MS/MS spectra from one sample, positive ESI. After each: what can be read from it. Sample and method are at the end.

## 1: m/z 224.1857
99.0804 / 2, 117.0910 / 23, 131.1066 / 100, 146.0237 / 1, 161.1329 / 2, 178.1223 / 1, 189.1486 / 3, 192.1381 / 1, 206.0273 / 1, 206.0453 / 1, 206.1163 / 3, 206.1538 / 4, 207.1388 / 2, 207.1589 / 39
C10H26NO4+; most likely C10H22O4 as [M+NH4]+. No structure assigned. Likely class: Organooxygen compounds. Estimated probability 0.98. RT = 280 s.
Chance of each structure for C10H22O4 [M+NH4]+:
- COCC(C)OCC(C)OCC(C)O: 8%
- 3-[3-(3-methoxypropoxy)propoxy]propan-1-ol, COCCCOCCCOCCCO: 7%
- 1-[1-(2-methoxypropoxy)propan-2-yloxy]propan-2-ol, COC(C)COCC(C)OCC(C)O: 7%
- 1-[2-(2-methoxypropoxy)propoxy]propan-2-ol, COC(C)COC(C)COCC(C)O: 3%
- not listed: 75%
Peaks:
- 117.0910 = C6H13O2+ (C4H13NO2 lost)
- 131.1066 = C7H15O2+ (C3H11NO2 lost)
- 207.1589 = C10H23O4+ (NH3 lost)

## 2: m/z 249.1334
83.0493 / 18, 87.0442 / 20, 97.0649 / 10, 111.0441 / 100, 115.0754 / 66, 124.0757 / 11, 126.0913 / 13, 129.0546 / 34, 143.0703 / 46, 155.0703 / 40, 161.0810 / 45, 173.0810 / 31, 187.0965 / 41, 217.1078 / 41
C11H21O6+; most likely C11H20O6 as [M+H]+. No structure assigned. Estimated probability 0.98. RT = 291 s.
Chance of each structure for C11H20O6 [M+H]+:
- 6-O-[2-(2-hydroxyethoxy)ethyl] 1-O-methyl hexanedioate, COC(=O)CCCCC(=O)OCCOCCO (in silico): 13%
- O=C(O)CCCCCC(=O)OCCOCCO (in silico): 4%
- not listed: 83%
Peaks:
- 83.0493 = C5H7O+ (C6H14O5 lost)
- 87.0442 = C4H7O2+ (C7H14O4 lost)
- 97.0649 = C6H9O+ (C5H12O5 lost)
- 111.0441 = C6H7O2+ (C5H14O4 lost)
- 115.0754 = C6H11O2+ (C5H10O4 lost)
- 129.0546 = C6H9O3+ (C5H12O3 lost)
- 143.0703 = C7H11O3+ (C4H10O3 lost)
- 155.0703 = C8H11O3+ (C3H10O3 lost)
- 161.0810 = C7H13O4+ (C4H8O2 lost)
- 173.0810 = C8H13O4+ (C3H8O2 lost)
- 187.0965 = C9H15O4+ (C2H6O2 lost)
- 217.1078 = C10H17O5+ (CH4O lost)

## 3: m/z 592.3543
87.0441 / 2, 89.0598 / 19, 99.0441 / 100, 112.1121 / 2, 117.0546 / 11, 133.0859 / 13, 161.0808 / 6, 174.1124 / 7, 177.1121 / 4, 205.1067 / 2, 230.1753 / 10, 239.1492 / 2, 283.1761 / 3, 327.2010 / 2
C25H54NO14+; most likely C25H50O14 as [M+NH4]+. No structure assigned. Likely class: Carboxylic acids and derivatives. Estimated probability 0.97. RT = 285 s.
Chance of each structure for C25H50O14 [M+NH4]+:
- O=C(O)CCOCCOCCOCCOCCOCCOCCOCCOCCOCCOCCOCCO: 9%
- COC(=O)COCCOCCOCCOCCOCCOCCOCCOCCOCCOCCOCCO: 4%
- O=C(CCOCCOCCOCCOCCOCCOCCO)OCCOCCOCCOCCOCCO (in silico): 3%
- not listed: 84%
Peaks:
- 89.0598 = C4H9O2+
- 99.0441 = C5H7O2+
- 117.0546 = C5H9O3+
- 133.0859 = C6H13O3+
- 161.0808 = C7H13O4+
- 174.1124 = C8H16NO3+
- 177.1121 = C8H17O4+
- 230.1753 = C12H24NO3+

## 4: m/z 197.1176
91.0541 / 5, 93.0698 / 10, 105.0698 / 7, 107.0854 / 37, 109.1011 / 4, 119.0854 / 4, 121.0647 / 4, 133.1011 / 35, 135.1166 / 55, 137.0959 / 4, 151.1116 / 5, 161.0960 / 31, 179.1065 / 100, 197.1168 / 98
[M+H]+ of Loliolide (C11H16O3); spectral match. CC1(C)CC(O)CC2(C)OC(=O)C=C12 A positional isomer or stereoisomer could give the same spectrum. Class: Benzofurans. RT = 298 s.
Peaks:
- 91.0541 = C7H7+ (C4H10O3 lost)
- 93.0698 = C7H9+ (C4H8O3 lost)
- 105.0698 = C8H9+ (C3H8O3 lost)
- 107.0854 = C8H11+ (C3H6O3 lost)
- 109.1011 = C8H13+ (C3H4O3 lost)
- 119.0854 = C9H11+ (C2H6O3 lost)
- 121.0647 = C8H9O+ (C3H8O2 lost)
- 133.1011 = C10H13+ (CH2O2 + H2O lost)
- 135.1166 = C10H15+ (CH2O3 lost)
- 137.0959 = C9H13O+ (C2H4O2 lost)
- 151.1116 = C10H15O+ (CH2O2 lost)
- 161.0960 = C11H13O+ (2 H2O lost)
- 179.1065 = C11H15O2+ (H2O lost)
- 197.1168 = precursor

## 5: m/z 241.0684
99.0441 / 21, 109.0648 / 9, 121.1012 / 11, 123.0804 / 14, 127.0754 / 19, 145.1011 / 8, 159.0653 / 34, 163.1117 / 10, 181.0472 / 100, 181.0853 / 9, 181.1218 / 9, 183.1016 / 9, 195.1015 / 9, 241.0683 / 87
Ion formula C9H14NaO6+; adduct and structure open. Estimated probability 0.99. RT = 302 s.
Chance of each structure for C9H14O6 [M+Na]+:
- triacetin, CC(=O)OCC(COC(C)=O)OC(C)=O: 34%
- Trimethyl 1,2,3-propanetricarboxylate, COC(=O)CC(CC(=O)OC)C(=O)OC: 5%
- 3-acetyloxy-2-(acetyloxymethyl)-2-methylpropanoic acid, CC(=O)OCC(C)(COC(C)=O)C(=O)O: 4%
- not listed: 57%
Peaks:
- 99.0441 = C5H7O2+ (C4H7NaO4 lost)
- 109.0648 = C7H9O+ (C2H5NaO5 lost)
- 123.0804 = C8H11O+ (CH3NaO5 lost)
- 127.0754 = C7H11O2+ (C2H3NaO4 lost)
- 159.0653 = C7H11O4+ (C2H3NaO2 lost)
- 181.0472 = C7H10NaO4+ (C2H4O2 lost)
- 241.0683 = precursor

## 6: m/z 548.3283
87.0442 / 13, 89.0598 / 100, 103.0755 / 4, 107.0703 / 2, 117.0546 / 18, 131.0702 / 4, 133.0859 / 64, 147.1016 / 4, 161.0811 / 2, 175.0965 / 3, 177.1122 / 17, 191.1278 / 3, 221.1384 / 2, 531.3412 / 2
C23H50NO13+; most likely C23H46O13 as [M+NH4]+. No structure assigned. Likely class: Carboxylic acids and derivatives. Estimated probability 0.97. RT = 299 s.
Chance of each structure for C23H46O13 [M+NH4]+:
- O=C(O)CCOCCOCCOCCOCCOCCOCCOCCOCCOCCOCCO: 20%
- COC(=O)COCCOCCOCCOCCOCCOCCOCCOCCOCCOCCO: 12%
- O=COCCOCCOCCOCCOCCOCCOCCOCCOCCOCCOCCO (in silico): 11%
- not listed: 57%
Peaks:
- 87.0442 = C4H7O2+
- 89.0598 = C4H9O2+
- 103.0755 = C5H11O2+
- 117.0546 = C5H9O3+
- 131.0702 = C6H11O3+
- 133.0859 = C6H13O3+
- 147.1016 = C7H15O3+
- 177.1122 = C8H17O4+

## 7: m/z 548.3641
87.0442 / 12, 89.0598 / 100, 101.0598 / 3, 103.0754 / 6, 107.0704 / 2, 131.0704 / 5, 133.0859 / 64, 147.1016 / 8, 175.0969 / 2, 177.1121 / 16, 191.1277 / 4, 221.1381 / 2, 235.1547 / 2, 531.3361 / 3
C24H54NO12+; most likely C24H50O12 as [M+NH4]+. No structure assigned. Likely class: Organooxygen compounds. Estimated probability 0.94. RT = 301 s.
Chance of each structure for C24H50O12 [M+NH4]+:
- CCOCCOCCOCCOCCOCCOCCOCCOCCOCCOCCOCCO (in silico): 13%
- not listed: 87%
Peaks:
- 87.0442 = C4H7O2+
- 89.0598 = C4H9O2+
- 103.0754 = C5H11O2+
- 131.0704 = C6H11O3+
- 133.0859 = C6H13O3+
- 147.1016 = C7H15O3+
- 177.1121 = C8H17O4+
- 191.1277 = C9H19O4+

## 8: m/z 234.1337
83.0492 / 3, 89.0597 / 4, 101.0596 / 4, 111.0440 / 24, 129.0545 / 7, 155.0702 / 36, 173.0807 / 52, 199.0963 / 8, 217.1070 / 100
Ion formula C10H20NO5+; adduct and structure open. Estimated probability 1.00. RT = 280 s.
Peaks:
- 89.0597 = C4H9O2+ (C6H11NO3 lost)
- 111.0440 = C6H7O2+ (C4H13NO3 lost)
- 129.0545 = C6H9O3+ (C4H11NO2 lost)
- 155.0702 = C8H11O3+ (C2H9NO2 lost)
- 173.0807 = C8H13O4+ (C2H7NO lost)
- 199.0963 = C10H15O4+ (H2O + NH3 lost)
- 217.1070 = C10H17O5+ (NH3 lost)

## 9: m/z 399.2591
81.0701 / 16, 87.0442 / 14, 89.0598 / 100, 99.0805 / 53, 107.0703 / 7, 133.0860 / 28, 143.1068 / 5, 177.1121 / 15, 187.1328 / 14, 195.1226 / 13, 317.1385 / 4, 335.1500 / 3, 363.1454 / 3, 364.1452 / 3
C18H39O9+; most likely C18H38O9 as [M+H]+. No structure assigned. Estimated probability 0.94. RT = 281 s.
Peaks:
- 81.0701 = C6H9+
- 87.0442 = C4H7O2+
- 89.0598 = C4H9O2+
- 99.0805 = C6H11O+
- 107.0703 = C4H11O3+
- 133.0860 = C6H13O3+
- 143.1068 = C8H15O2+
- 177.1121 = C8H17O4+
- 187.1328 = C10H19O3+
- 195.1226 = C8H19O5+

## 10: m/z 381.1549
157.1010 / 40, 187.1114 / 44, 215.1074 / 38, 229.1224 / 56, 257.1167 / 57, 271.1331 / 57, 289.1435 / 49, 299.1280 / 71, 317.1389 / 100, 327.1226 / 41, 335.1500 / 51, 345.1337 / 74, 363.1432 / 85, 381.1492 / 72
Unknown. RT = 292 s

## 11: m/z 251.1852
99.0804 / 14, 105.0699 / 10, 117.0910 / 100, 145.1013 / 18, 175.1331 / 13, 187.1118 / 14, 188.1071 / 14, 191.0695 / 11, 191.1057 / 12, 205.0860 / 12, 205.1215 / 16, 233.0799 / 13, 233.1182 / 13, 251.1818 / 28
C12H27O5+; most likely C12H26O5 as [M+H]+. No structure assigned. Likely class: Organooxygen compounds. Estimated probability 0.98. RT = 287 s.
Peaks:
- 99.0804 = C6H11O+ (C6H16O4 lost)
- 105.0699 = C8H9+ (C4H18O5 lost)
- 117.0910 = C6H13O2+ (C6H14O3 lost)
- 175.1331 = C9H19O3+ (C3H8O2 lost)

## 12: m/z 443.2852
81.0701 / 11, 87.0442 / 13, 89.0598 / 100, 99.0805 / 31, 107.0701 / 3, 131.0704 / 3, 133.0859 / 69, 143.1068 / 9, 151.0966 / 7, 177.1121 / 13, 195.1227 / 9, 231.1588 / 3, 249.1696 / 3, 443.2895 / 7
Ion formula C20H43O10+; adduct and structure open. Likely class: Organooxygen compounds. Estimated probability 1.00. RT = 296 s.
Peaks:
- 81.0701 = C6H9+
- 87.0442 = C4H7O2+
- 89.0598 = C4H9O2+
- 99.0805 = C6H11O+
- 133.0859 = C6H13O3+
- 143.1068 = C8H15O2+
- 151.0966 = C6H15O4+
- 177.1121 = C8H17O4+
- 195.1227 = C8H19O5+
- 443.2895 = precursor

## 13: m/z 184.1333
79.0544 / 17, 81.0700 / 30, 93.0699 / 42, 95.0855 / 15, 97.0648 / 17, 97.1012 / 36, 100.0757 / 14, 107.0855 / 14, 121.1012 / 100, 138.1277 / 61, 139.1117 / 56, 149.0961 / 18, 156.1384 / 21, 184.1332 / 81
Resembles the [M+H-H2O]+ spectrum of Sebacic acid (O=C(O)CCCCCCCCC(=O)O, m/z 185.1172); the precursor differs by +HN -O. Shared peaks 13, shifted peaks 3. That gives C10H18NO2+. Treat the relationship as a lead only. RT = 299 s.
Peaks:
- 79.0544 = C6H7+ (C4H11NO2 lost)
- 81.0700 = C6H9+ (C4H9NO2 lost)
- 93.0699 = C7H9+ (C3H9NO2 lost)
- 95.0855 = C7H11+ (C3H7NO2 lost)
- 97.0648 = C6H9O+ (C4H9NO lost)
- 97.1012 = C7H13+ (C3H5NO2 lost)
- 107.0855 = C8H11+ (C2H7NO2 lost)
- 121.1012 = C9H13+ (CH5NO2 lost)
- 138.1277 = C9H16N+ (CH2O2 lost)
- 139.1117 = C9H15O+ (CH3NO lost)
- 149.0961 = C10H13O+ (H2O + NH3 lost)
- 156.1384 = C9H18NO+ (CO lost)
- 184.1332 = precursor

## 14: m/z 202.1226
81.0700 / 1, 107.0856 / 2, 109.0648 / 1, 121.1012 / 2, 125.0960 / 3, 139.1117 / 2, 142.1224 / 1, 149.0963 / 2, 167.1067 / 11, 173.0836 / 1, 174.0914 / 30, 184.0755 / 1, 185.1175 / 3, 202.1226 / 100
Ion formula C13H16NO+; adduct and structure open. Estimated probability 0.96. RT = 288 s.
Chance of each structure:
- 6-ethoxy-2,4-dimethylquinoline, CCOc1ccc2nc(C)cc(C)c2c1 as [M+H]+: 34%
- 6-ethoxy-1,2-dimethylquinolin-1-ium, CCOc1ccc2c(ccc(C)[n+]2C)c1 as [M]+: 4%
- not listed: 62%
Peaks:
- 107.0856 = C8H11+ (C5H5NO lost)
- 121.1012 = C9H13+ (C4H3NO lost)
- 125.0960 = C8H13O+ (C5H3N lost)
- 149.0963 = C10H13O+ (C3H3N lost)
- 174.0914 = C11H12NO+ (C2H4 lost)
- 202.1226 = precursor

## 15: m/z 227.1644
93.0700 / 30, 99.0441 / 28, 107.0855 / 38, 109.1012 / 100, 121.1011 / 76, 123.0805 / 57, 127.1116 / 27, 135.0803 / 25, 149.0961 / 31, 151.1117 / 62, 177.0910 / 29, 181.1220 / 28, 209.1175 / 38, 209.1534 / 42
C13H23O3+; most likely C13H22O3 as [M+H]+. No structure assigned. Estimated probability 0.86. RT = 287 s.
Chance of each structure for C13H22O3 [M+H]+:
- 6,6-dimethyl-2,5,10-undecanetrione, CC(=O)CCCC(C)(C)C(=O)CCC(C)=O: 19%
- not listed: 81%
Peaks:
- 93.0700 = C7H9+ (C6H14O3 lost)
- 99.0441 = C5H7O2+ (C8H16O lost)
- 107.0855 = C8H11+ (C5H12O3 lost)
- 109.1012 = C8H13+ (C5H10O3 lost)
- 121.1011 = C9H13+ (C4H10O3 lost)
- 123.0805 = C8H11O+ (C5H12O2 lost)
- 127.1116 = C8H15O+ (C5H8O2 lost)
- 149.0961 = C10H13O+ (C3H10O2 lost)
- 151.1117 = C10H15O+ (C3H8O2 lost)
- 181.1220 = C11H17O2+ (C2H6O lost)
- 209.1534 = C13H21O2+ (H2O lost)

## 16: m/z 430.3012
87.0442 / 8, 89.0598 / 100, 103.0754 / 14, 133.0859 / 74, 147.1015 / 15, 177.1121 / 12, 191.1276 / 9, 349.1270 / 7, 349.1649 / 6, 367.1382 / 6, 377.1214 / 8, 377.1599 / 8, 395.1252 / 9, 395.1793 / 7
C19H44NO9+; most likely C19H40O9 as [M+NH4]+. No structure assigned. Likely class: Organooxygen compounds. Estimated probability 0.99. RT = 301 s.
Peaks:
- 87.0442 = C4H7O2+
- 89.0598 = C4H9O2+
- 103.0754 = C5H11O2+
- 133.0859 = C6H13O3+
- 147.1015 = C7H15O3+
- 177.1121 = C8H17O4+
- 191.1276 = C9H19O4+

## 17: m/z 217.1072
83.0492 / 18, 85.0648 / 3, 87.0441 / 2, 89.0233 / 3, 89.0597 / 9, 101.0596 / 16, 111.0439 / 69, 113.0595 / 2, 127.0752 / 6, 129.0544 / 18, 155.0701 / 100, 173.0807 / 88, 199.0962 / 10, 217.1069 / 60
Ion formula C10H17O5+; adduct and structure open. Estimated probability 0.99. RT = 278 s.
Peaks:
- 83.0492 = C5H7O+ (C5H10O4 lost)
- 89.0597 = C4H9O2+ (C6H8O3 lost)
- 101.0596 = C5H9O2+ (C5H8O3 lost)
- 111.0439 = C6H7O2+ (C4H10O3 lost)
- 127.0752 = C7H11O2+ (C3H6O3 lost)
- 129.0544 = C6H9O3+ (C4H8O2 lost)
- 155.0701 = C8H11O3+ (C2H6O2 lost)
- 173.0807 = C8H13O4+ (C2H4O lost)
- 199.0962 = C10H15O4+ (H2O lost)
- 217.1069 = precursor

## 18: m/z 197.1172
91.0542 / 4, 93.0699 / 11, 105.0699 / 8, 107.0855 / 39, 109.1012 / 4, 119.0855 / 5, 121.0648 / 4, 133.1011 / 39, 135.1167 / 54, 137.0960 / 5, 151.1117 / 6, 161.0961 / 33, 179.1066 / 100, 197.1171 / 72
[M+H]+ of Loliolide (C11H16O3); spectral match. CC1(C)CC(O)CC2(C)OC(=O)C=C12 Regioisomers cannot be ruled out by MS2. Compound class: Organoheterocyclic compounds > Benzofurans. RT = 275 s.
Peaks:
- 91.0542 = C7H7+ (C4H10O3 lost)
- 93.0699 = C7H9+ (C4H8O3 lost)
- 105.0699 = C8H9+ (C3H8O3 lost)
- 107.0855 = C8H11+ (C3H6O3 lost)
- 109.1012 = C8H13+ (C3H4O3 lost)
- 119.0855 = C9H11+ (C2H6O3 lost)
- 121.0648 = C8H9O+ (C3H8O2 lost)
- 133.1011 = C10H13+ (CH2O2 + H2O lost)
- 135.1167 = C10H15+ (CH2O3 lost)
- 137.0960 = C9H13O+ (C2H4O2 lost)
- 151.1117 = C10H15O+ (CH2O2 lost)
- 161.0961 = C11H13O+ (2 H2O lost)
- 179.1066 = C11H15O2+ (H2O lost)
- 197.1171 = precursor

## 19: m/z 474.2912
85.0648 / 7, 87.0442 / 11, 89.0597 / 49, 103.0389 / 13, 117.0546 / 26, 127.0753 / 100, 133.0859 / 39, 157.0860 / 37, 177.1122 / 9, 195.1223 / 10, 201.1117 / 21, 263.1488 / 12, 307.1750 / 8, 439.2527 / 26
C20H44NO11+; most likely C20H40O11 as [M+NH4]+. No structure assigned. Estimated probability 0.97. RT = 284 s.
Peaks:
- 85.0648 = C5H9O+
- 87.0442 = C4H7O2+
- 89.0597 = C4H9O2+
- 103.0389 = C4H7O3+
- 117.0546 = C5H9O3+
- 127.0753 = C7H11O2+
- 133.0859 = C6H13O3+
- 157.0860 = C8H13O3+
- 177.1122 = C8H17O4+
- 195.1223 = C8H19O5+
- 201.1117 = C10H17O4+
- 439.2527 = C20H39O10+ (H2O + NH3 lost)

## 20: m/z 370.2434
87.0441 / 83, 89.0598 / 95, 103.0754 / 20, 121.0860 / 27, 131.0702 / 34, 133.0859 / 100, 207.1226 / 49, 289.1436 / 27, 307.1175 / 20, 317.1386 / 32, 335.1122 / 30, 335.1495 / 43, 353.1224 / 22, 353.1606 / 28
C16H36NO8+; most likely C16H32O8 as [M+NH4]+. No structure assigned. Estimated probability 0.95. RT = 288 s.
Peaks:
- 87.0441 = C4H7O2+
- 89.0598 = C4H9O2+
- 103.0754 = C5H11O2+
- 121.0860 = C5H13O3+
- 131.0702 = C6H11O3+
- 133.0859 = C6H13O3+
- 207.1226 = C9H19O5+ (C7H17NO3 lost)

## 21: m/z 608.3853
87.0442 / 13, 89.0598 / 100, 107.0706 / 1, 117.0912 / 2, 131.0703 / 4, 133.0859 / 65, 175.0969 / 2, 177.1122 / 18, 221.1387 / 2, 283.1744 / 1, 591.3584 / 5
[M+NH4]+ of C26H54O14. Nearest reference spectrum HO-PEG13-OH, OCCOCCOCCOCCOCCOCCOCCOCCOCCOCCOCCOCCOCCO; the fit is partial, so an isomer is as likely. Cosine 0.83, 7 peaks. RT = 277 s.
Peaks:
- 87.0442 = C4H7O2+
- 89.0598 = C4H9O2+
- 117.0912 = C6H13O2+
- 133.0859 = C6H13O3+
- 177.1122 = C8H17O4+
- 221.1387 = C10H21O5+

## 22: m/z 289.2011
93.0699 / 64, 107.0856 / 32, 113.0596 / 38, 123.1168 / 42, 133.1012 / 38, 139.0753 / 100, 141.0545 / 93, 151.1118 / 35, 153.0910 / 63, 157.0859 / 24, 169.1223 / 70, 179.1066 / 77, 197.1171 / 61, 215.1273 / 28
Ion formula C15H29O5+; adduct and structure open. Estimated probability 0.94. RT = 290 s.
Peaks:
- 93.0699 = C7H9+ (C8H20O5 lost)
- 107.0856 = C8H11+ (C7H18O5 lost)
- 113.0596 = C6H9O2+ (C9H20O3 lost)
- 123.1168 = C9H15+ (C6H14O5 lost)
- 133.1012 = C10H13+ (C5H16O5 lost)
- 139.0753 = C8H11O2+ (C7H18O3 lost)
- 141.0545 = C7H9O3+ (C8H20O2 lost)
- 151.1118 = C10H15O+ (C5H14O4 lost)
- 153.0910 = C9H13O2+ (C6H16O3 lost)
- 157.0859 = C8H13O3+ (C7H16O2 lost)
- 169.1223 = C10H17O2+ (C5H12O3 lost)
- 215.1273 = C11H19O4+ (C4H10O lost)

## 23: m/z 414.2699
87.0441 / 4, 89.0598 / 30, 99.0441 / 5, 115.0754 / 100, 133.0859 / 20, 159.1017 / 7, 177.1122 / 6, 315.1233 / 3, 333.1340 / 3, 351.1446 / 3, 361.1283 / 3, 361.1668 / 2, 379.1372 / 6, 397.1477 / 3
C18H40NO9+; most likely C18H36O9 as [M+NH4]+. No structure assigned. Estimated probability 0.95. RT = 277 s.
Chance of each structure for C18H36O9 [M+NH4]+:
- C=COCCOCCOCCOCCOCCOCCOCCOCCO: 23%
- not listed: 77%
Peaks:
- 87.0441 = C4H7O2+
- 89.0598 = C4H9O2+
- 99.0441 = C5H7O2+
- 115.0754 = C6H11O2+
- 133.0859 = C6H13O3+
- 159.1017 = C8H15O3+
- 177.1122 = C8H17O4+

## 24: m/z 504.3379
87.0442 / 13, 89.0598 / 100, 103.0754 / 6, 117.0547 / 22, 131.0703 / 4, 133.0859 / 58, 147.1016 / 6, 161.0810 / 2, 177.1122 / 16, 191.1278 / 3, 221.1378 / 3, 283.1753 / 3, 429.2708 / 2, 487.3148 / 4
C22H50NO11+; most likely C22H46O11 as [M+NH4]+. No structure assigned. Likely class: Organooxygen compounds. Estimated probability 0.96. RT = 289 s.
Chance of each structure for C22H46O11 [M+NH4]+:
- CC(O)COC(C)COCCOCCOCCOCCOCCOCCOCCOCCO (in silico): 9%
- CC(CO)OCC(C)OCCOCCOCCOCCOCCOCCOCCOCCO (in silico): 5%
- not listed: 86%
Peaks:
- 87.0442 = C4H7O2+
- 89.0598 = C4H9O2+
- 103.0754 = C5H11O2+
- 117.0547 = C5H9O3+
- 131.0703 = C6H11O3+
- 133.0859 = C6H13O3+
- 147.1016 = C7H15O3+
- 177.1122 = C8H17O4+

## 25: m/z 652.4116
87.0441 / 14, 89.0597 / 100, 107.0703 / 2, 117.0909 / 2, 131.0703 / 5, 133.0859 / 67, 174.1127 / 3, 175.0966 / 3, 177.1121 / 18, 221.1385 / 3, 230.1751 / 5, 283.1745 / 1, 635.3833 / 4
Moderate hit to HO-PEG14-OH, OCCOCCOCCOCCOCCOCCOCCOCCOCCOCCOCCOCCOCCOCCO; C28H58O15 as [M+NH4]+. The formula is firmer than the structure. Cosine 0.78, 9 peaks. RT = 286 s.
Peaks:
- 87.0441 = C4H7O2+
- 89.0597 = C4H9O2+
- 117.0909 = C6H13O2+
- 131.0703 = C6H11O3+
- 133.0859 = C6H13O3+
- 175.0966 = C8H15O4+
- 177.1121 = C8H17O4+
- 221.1385 = C10H21O5+

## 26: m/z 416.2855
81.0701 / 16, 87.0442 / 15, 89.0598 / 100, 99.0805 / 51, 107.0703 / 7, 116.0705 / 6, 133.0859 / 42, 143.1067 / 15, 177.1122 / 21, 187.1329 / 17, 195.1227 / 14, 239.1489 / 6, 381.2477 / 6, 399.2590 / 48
C18H42NO9+; most likely C18H38O9 as [M+NH4]+. No structure assigned. Likely class: Organooxygen compounds. Estimated probability 0.98. RT = 280 s.
Peaks:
- 81.0701 = C6H9+
- 87.0442 = C4H7O2+
- 89.0598 = C4H9O2+
- 99.0805 = C6H11O+
- 107.0703 = C4H11O3+
- 133.0859 = C6H13O3+
- 143.1067 = C8H15O2+
- 177.1122 = C8H17O4+
- 187.1329 = C10H19O3+
- 195.1227 = C8H19O5+
- 239.1489 = C10H23O6+ (C8H19NO3 lost)
- 381.2477 = C18H37O8+ (H2O + NH3 lost)
- 399.2590 = C18H39O9+ (NH3 lost)

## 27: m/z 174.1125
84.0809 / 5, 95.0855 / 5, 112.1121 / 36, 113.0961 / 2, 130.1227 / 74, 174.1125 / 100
Ion formula C8H16NO3+; adduct and structure open. May be an in-source fragment. Estimated probability 1.00. RT = 287 s.
Peaks:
- 84.0809 = C5H10N+ (C3H6O3 lost)
- 95.0855 = C7H11+ (CH5NO3 lost)
- 112.1121 = C7H14N+ (CH2O3 lost)
- 130.1227 = C7H16NO+ (CO2 lost)
- 174.1125 = precursor

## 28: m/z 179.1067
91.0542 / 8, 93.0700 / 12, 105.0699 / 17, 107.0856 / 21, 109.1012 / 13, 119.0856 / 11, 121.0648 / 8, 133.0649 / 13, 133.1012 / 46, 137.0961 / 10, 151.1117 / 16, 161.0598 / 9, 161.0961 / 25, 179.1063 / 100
Ion formula C11H15O2+; adduct and structure open. Estimated probability 1.00. RT = 299 s.
Peaks:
- 91.0542 = C7H7+ (C4H8O2 lost)
- 93.0700 = C7H9+ (C4H6O2 lost)
- 105.0699 = C8H9+ (C3H6O2 lost)
- 107.0856 = C8H11+ (C3H4O2 lost)
- 109.1012 = C8H13+ (C3H2O2 lost)
- 119.0856 = C9H11+ (C2H4O2 lost)
- 121.0648 = C8H9O+ (C3H6O lost)
- 133.0649 = C9H9O+ (C2H6O lost)
- 133.1012 = C10H13+ (CH2O2 lost)
- 137.0961 = C9H13O+ (C2H2O lost)
- 151.1117 = C10H15O+ (CO lost)
- 161.0961 = C11H13O+ (H2O lost)
- 179.1063 = precursor

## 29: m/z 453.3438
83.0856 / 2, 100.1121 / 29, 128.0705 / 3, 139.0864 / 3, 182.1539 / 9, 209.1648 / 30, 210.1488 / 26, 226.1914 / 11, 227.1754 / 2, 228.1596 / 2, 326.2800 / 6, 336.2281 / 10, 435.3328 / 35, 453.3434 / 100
Ion formula C24H45N4O4+; adduct and structure open. Likely class: Lactams. Estimated probability 1.00. RT = 282 s.
Peaks:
- 83.0856 = C6H11+
- 100.1121 = C6H14N+
- 128.0705 = C6H10NO2+
- 139.0864 = C7H11N2O+
- 182.1539 = C11H20NO+
- 209.1648 = C12H21N2O+
- 210.1488 = C12H20NO2+
- 226.1914 = C12H24N3O+
- 227.1754 = C12H23N2O2+
- 228.1596 = C12H22NO3+
- 326.2800 = C18H36N3O2+ (C6H9NO2 lost)
- 336.2281 = C18H30N3O3+ (C6H15NO lost)
- 435.3328 = C24H43N4O3+ (H2O lost)
- 453.3434 = precursor

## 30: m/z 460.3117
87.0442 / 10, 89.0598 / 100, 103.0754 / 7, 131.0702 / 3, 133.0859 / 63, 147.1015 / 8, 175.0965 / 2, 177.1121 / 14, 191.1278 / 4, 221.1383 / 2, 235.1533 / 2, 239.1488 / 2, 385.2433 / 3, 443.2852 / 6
C20H46NO10+; most likely C20H42O10 as [M+NH4]+. No structure assigned. Likely class: Organooxygen compounds. Estimated probability 0.98. RT = 278 s.
Peaks:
- 87.0442 = C4H7O2+
- 89.0598 = C4H9O2+
- 103.0754 = C5H11O2+
- 133.0859 = C6H13O3+
- 147.1015 = C7H15O3+
- 177.1121 = C8H17O4+
- 443.2852 = C20H43O10+ (NH3 lost)

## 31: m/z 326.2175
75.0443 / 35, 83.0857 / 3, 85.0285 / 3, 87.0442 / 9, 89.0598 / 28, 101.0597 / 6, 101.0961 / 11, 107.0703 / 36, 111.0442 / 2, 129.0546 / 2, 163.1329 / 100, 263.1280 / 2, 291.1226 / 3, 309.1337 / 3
C14H32NO7+; most likely C14H28O7 as [M+NH4]+. No structure assigned. Likely class: Organooxygen compounds. Estimated probability 0.99. RT = 300 s.
Chance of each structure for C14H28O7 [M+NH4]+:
- CCCCOCCOCCOC1OC(C)C(O)C(O)C1O (in silico): 14%
- CC(C)COCCOCCOC1OC(C)C(O)C(O)C1O: 5%
- not listed: 81%
Peaks:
- 75.0443 = C3H7O2+
- 87.0442 = C4H7O2+
- 89.0598 = C4H9O2+
- 101.0597 = C5H9O2+
- 101.0961 = C6H13O+
- 107.0703 = C4H11O3+
- 163.1329 = C8H19O3+ (C6H13NO4 lost)

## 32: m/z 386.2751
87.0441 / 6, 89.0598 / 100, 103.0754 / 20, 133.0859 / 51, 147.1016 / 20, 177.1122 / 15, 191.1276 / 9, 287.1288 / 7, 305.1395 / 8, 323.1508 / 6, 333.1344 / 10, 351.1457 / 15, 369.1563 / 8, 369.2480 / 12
C17H40NO8+; most likely C17H36O8 as [M+NH4]+. No structure assigned. Likely class: Organooxygen compounds. Estimated probability 0.91. RT = 289 s.
Peaks:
- 87.0441 = C4H7O2+
- 89.0598 = C4H9O2+
- 103.0754 = C5H11O2+
- 133.0859 = C6H13O3+
- 147.1016 = C7H15O3+
- 177.1122 = C8H17O4+
- 191.1276 = C9H19O4+ (C8H21NO4 lost)
- 369.2480 = C17H37O8+ (NH3 lost)

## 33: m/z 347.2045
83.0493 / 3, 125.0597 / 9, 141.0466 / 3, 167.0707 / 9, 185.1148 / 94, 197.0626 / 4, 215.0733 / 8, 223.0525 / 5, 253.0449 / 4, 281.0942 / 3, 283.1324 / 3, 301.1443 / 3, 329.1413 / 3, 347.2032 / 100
C15H32NaO7+; most likely C15H32O7 as [M+Na]+. No structure assigned. This ion alone may not settle the call. Estimated probability 0.90. RT = 277 s.
Peaks:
- 125.0597 = C7H9O2+
- 167.0707 = C9H11O3+ (C6H21NaO4 lost)
- 185.1148 = C8H18NaO3+ (C7H14O4 lost)
- 347.2032 = precursor

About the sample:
Source given for the study: environmental samples
Acquired on: Q Exactive
Preparation in this study: DOM extracted from seawater by solid-phase extraction (PPL cartridges); analysed by LC-MS on a Q Exactive.
Sample metadata: method: Q Exactive LC-MS; material: coral reef seawater dissolved organic matter; extract: solid-phase extraction (PPL); setting: coral reef
Project: DOM - Curacao Coral Reef
Keywords: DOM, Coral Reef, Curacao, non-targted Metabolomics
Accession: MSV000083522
